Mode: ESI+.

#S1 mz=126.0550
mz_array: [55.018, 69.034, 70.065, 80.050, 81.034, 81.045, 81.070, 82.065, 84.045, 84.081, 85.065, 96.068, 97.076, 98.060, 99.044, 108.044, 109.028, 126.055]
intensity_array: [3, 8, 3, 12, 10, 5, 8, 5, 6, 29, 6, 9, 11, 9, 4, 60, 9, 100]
label: ["C3H3O+ loss of C3H5NO", "C4H5O+ loss of C2H3NO", "C4H8N+ loss of C2O2", "C5H6N+ loss of CH2O2", "C5H5O+ loss of CH3NO", null, null, "C5H8N+ loss of CO2", "C4H6NO+ loss of C2H2O", null, null, null, null, "C5H8NO+ loss of CO", "C5H7O2+ loss of HCN", "C6H6NO+ loss of H2O", "C6H5O2+ loss of NH3", "C6H8NO2+ precursor"]
Composition C6H8NO2+; not identified further. (p = 1.00). Retention time: 0.5 min.

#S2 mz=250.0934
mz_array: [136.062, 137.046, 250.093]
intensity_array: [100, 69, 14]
label: ["C5H6N5+ loss of C5H6O3", "C5H5N4O+ loss of C5H7NO2", "C10H12N5O3+ precursor"]
Ion C10H12N5O3+, likely [M+H]+ of C10H11N5O3; structure open. (p = 0.87). Retention time: 0.5 min.
Ranked candidates for C10H11N5O3 [M+H]+: Nc1ncnc2c1ncn2C1OC(CO)C2OC21 (11%); Nc1ncnc2c1ncn2C1C=C(O)C(CO)O1 (in silico) (7%); Nc1ncnc2c1ncn2C1OC(CO)=CC1O (6%); 2-(6-aminopurin-9-yl)-5-methylideneoxolane-3,4-diol, C=C1OC(n2cnc3c(N)ncnc32)C(O)C1O (3%); none of these (73%)

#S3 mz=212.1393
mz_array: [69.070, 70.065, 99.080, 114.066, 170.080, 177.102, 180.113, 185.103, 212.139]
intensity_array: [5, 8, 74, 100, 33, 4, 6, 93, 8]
label: ["C5H9+ loss of C5H9N3O2", "C4H8N+ loss of C6H10N2O2", "C6H11O+ loss of C4H7N3O", "C4H8N3O+ loss of C6H10O", null, "C10H13N2O+ loss of H2O + NH3", "C9H14N3O+ loss of CH4O", null, "C10H18N3O2+ precursor"]
Composition C10H18N3O2+; not identified further. (p = 0.99). Retention time: 0.6 min.

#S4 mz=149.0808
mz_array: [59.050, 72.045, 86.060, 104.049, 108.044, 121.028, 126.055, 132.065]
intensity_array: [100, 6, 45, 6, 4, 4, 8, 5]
label: ["C3H7O+ loss of C3H6O3", null, null, null, null, null, null, null]
Ion C6H13O4+, likely [M+H]+ of C6H12O4; structure open. (p = 0.96). Retention time: 0.6 min.

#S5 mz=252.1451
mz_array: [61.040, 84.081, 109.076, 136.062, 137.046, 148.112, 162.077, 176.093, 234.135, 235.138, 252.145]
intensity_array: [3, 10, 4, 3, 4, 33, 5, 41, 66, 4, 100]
label: [null, "C5H10N+ loss of C6H8N4O2", "C6H9N2+ loss of C5H9N3O2", "C5H6N5+ loss of C6H12O2", "C5H5N4O+ loss of C6H13NO", null, "C7H8N5+ loss of C4H10O2", "C8H10N5+ loss of C3H8O2", "C11H16N5O+ loss of H2O", null, "C11H18N5O2+ precursor"]
Best ion formula, uncertain: C11H18N5O2+. (p = 0.50). Retention time: 0.6 min.

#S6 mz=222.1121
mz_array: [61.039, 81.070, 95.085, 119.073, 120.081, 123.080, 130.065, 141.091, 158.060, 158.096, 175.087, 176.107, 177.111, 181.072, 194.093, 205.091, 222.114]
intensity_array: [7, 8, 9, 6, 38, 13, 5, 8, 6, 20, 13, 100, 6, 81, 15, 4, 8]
label: [null, "C6H9+ loss of C6H7NO3", "C7H11+ loss of C5H5NO3", null, "C8H10N+ loss of C4H6O3", "C8H11O+ loss of C4H5NO2", "C9H8N+ loss of C3H8O3", "C8H13O2+ loss of C4H3NO", "C10H8NO+ loss of C2H8O2", "C11H12N+ loss of CH2O2 + H2O", null, "C11H14NO+ loss of CH2O2", null, null, null, null, "C12H16NO3+ precursor"]
Ion C12H16NO3+, likely [M+H]+ of C12H15NO3; structure open. (p = 0.95). Retention time: 0.6 min.

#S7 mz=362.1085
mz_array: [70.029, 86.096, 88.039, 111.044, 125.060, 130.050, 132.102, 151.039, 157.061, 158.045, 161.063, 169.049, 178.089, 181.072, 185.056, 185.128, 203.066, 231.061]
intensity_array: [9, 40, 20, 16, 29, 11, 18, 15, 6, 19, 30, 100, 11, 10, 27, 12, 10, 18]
label: [null, null, null, "C6H7O2+", "C7H9O2+", null, null, "C8H7O3+", null, "C6H8NO4+", null, "C8H9O4+ loss of C6H11NO6", null, null, null, null, null, null]
Composition C14H20NO10+; not identified further. (p = 0.99). Retention time: 0.6 min.

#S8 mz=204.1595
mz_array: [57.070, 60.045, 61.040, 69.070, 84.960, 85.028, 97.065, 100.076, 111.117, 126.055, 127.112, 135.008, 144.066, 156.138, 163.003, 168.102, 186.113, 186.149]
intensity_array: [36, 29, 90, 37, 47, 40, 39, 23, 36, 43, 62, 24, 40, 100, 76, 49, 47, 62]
label: ["C4H9+ loss of C6H13NO3", "C2H6NO+ loss of C8H16O2", null, "C5H9+ loss of C5H13NO3", null, "C4H5O2+ loss of C6H17NO", "C6H9O+ loss of C4H13NO2", "C5H10NO+ loss of C5H12O2", "C8H15+ loss of C2H7NO3", null, "C8H15O+ loss of C2H7NO2", null, null, "C9H18NO+ loss of CH4O2", null, null, null, "C10H20NO2+ loss of H2O"]
Composition C10H22NO3+; not identified further. (p = 0.96). Retention time: 0.7 min.

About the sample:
Sample origin: Homo sapiens
Instrument: Q Exactive
Study design: Urine from children with or without type 1 diabetes and with normal weight or overweight was profiled by untargeted LC-MS/MS. The dataset served as a test set for Ion Identity Molecular Networking. Solvent blanks were included.
Run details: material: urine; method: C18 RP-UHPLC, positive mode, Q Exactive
Study: IIN - Seed Urine Data
Keywords: Urine, Diabetes, Human
